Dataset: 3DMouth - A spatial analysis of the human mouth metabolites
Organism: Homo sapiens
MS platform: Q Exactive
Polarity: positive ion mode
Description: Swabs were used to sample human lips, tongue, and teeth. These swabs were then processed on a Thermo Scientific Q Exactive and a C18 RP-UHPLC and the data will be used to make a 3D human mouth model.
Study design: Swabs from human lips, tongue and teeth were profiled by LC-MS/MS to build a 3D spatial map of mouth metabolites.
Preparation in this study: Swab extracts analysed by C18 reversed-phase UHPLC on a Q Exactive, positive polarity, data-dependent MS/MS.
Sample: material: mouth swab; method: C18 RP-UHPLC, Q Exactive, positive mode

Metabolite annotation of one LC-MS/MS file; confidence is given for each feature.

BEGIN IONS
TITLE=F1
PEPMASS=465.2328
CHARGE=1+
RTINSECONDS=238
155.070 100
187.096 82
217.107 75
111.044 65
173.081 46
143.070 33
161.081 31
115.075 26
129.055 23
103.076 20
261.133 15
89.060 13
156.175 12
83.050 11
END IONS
Ion C21H37O11+, likely [M+H]+ of C21H36O11; structure open. Class: Carboxylic acids and derivatives. (p = 0.92).
Annotated peaks: 83.050 = C5H7O+; 89.060 = C4H9O2+; 103.076 = C5H11O2+; 111.044 = C6H7O2+; 115.075 = C6H11O2+; 129.055 = C6H9O3+; 143.070 = C7H11O3+; 161.081 = C7H13O4+; 173.081 = C8H13O4+; 187.096 = C9H15O4+; 217.107 = C10H17O5+; 261.133 = C12H21O6+

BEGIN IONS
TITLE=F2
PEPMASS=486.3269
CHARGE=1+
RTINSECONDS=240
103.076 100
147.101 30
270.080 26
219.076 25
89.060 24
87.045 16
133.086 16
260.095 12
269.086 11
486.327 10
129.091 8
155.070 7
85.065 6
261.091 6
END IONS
Ion C22H48NO10+, likely [M+NH4]+ of C22H44O10; structure open. (p = 0.97).
Annotated peaks: 85.065 = C5H9O+; 87.045 = C4H7O2+; 89.060 = C4H9O2+; 103.076 = C5H11O2+; 129.091 = C7H13O2+; 147.101 = C7H15O3+; 486.327 = C22H48NO10+ precursor
Possible structures for C22H44O10 [M+NH4]+ (probability): C=CCOCCOCCOCCOCCOCCOCCOCCOCCOCCOC, p=27%; something else, p=73%

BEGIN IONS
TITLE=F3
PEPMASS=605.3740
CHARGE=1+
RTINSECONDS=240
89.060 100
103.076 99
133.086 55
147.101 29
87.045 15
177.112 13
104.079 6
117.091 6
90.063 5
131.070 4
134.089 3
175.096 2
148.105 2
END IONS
Ion formula C27H57O14+; adduct and structure open. Class: Organooxygen compounds. (p = 0.98).
Annotated peaks: 87.045 = C4H7O2+; 89.060 = C4H9O2+; 103.076 = C5H11O2+; 117.091 = C6H13O2+; 131.070 = C6H11O3+; 147.101 = C7H15O3+; 177.112 = C8H17O4+
